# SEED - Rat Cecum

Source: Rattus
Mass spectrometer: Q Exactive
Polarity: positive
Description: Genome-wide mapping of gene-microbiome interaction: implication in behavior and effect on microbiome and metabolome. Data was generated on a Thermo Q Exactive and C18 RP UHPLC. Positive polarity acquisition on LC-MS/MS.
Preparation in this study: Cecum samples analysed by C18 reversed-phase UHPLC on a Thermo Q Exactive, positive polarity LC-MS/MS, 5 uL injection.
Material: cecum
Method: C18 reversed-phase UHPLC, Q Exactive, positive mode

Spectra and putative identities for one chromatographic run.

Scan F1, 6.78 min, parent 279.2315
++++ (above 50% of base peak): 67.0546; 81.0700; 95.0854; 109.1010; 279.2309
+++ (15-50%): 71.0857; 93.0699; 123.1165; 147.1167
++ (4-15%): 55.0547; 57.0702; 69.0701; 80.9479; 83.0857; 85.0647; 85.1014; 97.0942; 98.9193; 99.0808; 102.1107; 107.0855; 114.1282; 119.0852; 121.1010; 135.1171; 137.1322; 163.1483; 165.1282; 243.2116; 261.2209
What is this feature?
Composition C18H31O2+; not identified further. Class: Fatty Acyls. May be an in-source fragment. Estimated probability 1.00.
Peak formulas, by exact mass: 55.0547 C4H7+; 57.0702 C4H9+; 67.0546 C5H7+; 69.0701 C5H9+; 71.0857 C5H11+; 81.0700 C6H9+; 83.0857 C6H11+; 85.0647 C5H9O+; 85.1014 C6H13+; 93.0699 C7H9+; 95.0854 C7H11+; 99.0808 C6H11O+; 107.0855 C8H11+; 109.1010 C8H13+; 119.0852 C9H11+; 121.1010 C9H13+; 123.1165 C9H15+; 135.1171 C10H15+; 137.1322 C10H17+; 147.1167 C11H15+; 163.1483 C12H19+; 165.1282 C11H17O+; 243.2116 C18H27+ (loss of 2 H2O); 261.2209 C18H29O+ (loss of H2O); 279.2309 C18H31O2+ (precursor)

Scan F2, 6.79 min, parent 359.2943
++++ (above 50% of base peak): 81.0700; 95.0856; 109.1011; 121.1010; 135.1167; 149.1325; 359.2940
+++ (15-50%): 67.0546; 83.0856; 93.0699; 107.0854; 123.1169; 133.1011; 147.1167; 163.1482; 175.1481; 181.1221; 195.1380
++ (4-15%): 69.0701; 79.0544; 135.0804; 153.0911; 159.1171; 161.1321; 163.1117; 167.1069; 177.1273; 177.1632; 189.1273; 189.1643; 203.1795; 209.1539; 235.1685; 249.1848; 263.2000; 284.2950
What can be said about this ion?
Putatively Lithocholic acid (C24H40O3, [M+H-H2O]+): C1CC2(C)C(C(C)CCC(=O)O)CCC2C2CCC3CC(O)CCC3(C)C12.
Peak formulas, by exact mass: 67.0546 C5H7+; 69.0701 C5H9+; 79.0544 C6H7+; 81.0700 C6H9+; 83.0856 C6H11+; 93.0699 C7H9+; 95.0856 C7H11+; 107.0854 C8H11+; 109.1011 C8H13+; 121.1010 C9H13+; 123.1169 C9H15+; 133.1011 C10H13+; 135.0804 C9H11O+; 135.1167 C10H15+; 147.1167 C11H15+; 149.1325 C11H17+; 153.0911 C9H13O2+; 159.1171 C12H15+; 161.1321 C12H17+; 163.1117 C11H15O+; 163.1482 C12H19+; 167.1069 C10H15O2+; 175.1481 C13H19+; 177.1273 C12H17O+; 177.1632 C13H21+; 181.1221 C11H17O2+; 189.1643 C14H21+; 195.1380 C12H19O2+; 203.1795 C15H23+; 209.1539 C13H21O2+; 235.1685 C15H23O2+; 249.1848 C16H25O2+; 263.2000 C17H27O2+ (loss of C7H12); 359.2940 C24H39O2+ (precursor)

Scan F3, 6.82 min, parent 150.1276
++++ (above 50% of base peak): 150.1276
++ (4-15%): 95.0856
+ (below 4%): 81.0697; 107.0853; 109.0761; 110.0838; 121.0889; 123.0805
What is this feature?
Composition C10H16N+; not identified further. Estimated probability 0.96.
Peak formulas, by exact mass: 81.0697 C6H9+ (loss of C4H7N); 95.0856 C7H11+ (loss of C3H5N); 107.0853 C8H11+ (loss of C2H5N); 121.0889 C8H11N+•; 150.1276 C10H16N+ (precursor)

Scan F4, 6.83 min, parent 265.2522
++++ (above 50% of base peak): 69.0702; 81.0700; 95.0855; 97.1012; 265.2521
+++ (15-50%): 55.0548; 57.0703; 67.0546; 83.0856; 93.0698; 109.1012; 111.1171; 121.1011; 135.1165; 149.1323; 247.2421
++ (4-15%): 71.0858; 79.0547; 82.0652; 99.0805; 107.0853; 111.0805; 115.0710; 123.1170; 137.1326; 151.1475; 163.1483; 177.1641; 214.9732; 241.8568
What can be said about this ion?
Lipid FA 18:1 (C18H34O2, [M+H-H2O]+), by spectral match.
Peak formulas, by exact mass: 55.0548 C4H7+; 57.0703 C4H9+; 67.0546 C5H7+; 69.0702 C5H9+; 71.0858 C5H11+; 79.0547 C6H7+; 81.0700 C6H9+; 83.0856 C6H11+; 93.0698 C7H9+; 95.0855 C7H11+; 97.1012 C7H13+; 99.0805 C6H11O+; 107.0853 C8H11+; 109.1012 C8H13+; 111.0805 C7H11O+; 111.1171 C8H15+; 121.1011 C9H13+; 123.1170 C9H15+; 135.1165 C10H15+; 137.1326 C10H17+; 149.1323 C11H17+; 151.1475 C11H19+; 163.1483 C12H19+; 177.1641 C13H21+ (loss of C5H12O); 247.2421 C18H31+ (loss of H2O); 265.2521 C18H33O+ (precursor)

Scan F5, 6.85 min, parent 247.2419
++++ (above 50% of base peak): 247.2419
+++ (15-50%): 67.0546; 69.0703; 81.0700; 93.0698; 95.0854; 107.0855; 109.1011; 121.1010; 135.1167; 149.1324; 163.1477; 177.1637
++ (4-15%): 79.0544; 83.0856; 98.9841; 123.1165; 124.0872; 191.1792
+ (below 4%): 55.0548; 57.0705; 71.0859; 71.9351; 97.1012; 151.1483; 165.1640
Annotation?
Composition C18H31+; not identified further. Estimated probability 1.00.
Peak formulas, by exact mass: 55.0548 C4H7+; 57.0705 C4H9+; 67.0546 C5H7+; 69.0703 C5H9+; 71.0859 C5H11+; 79.0544 C6H7+; 81.0700 C6H9+; 83.0856 C6H11+; 93.0698 C7H9+; 95.0854 C7H11+; 97.1012 C7H13+; 107.0855 C8H11+; 109.1011 C8H13+; 121.1010 C9H13+; 123.1165 C9H15+; 135.1167 C10H15+; 149.1324 C11H17+ (loss of C7H14); 151.1483 C11H19+ (loss of C7H12); 163.1477 C12H19+ (loss of C6H12); 165.1640 C12H21+ (loss of C6H10); 177.1637 C13H21+ (loss of C5H10); 191.1792 C14H23+ (loss of C4H8); 247.2419 C18H31+ (precursor)
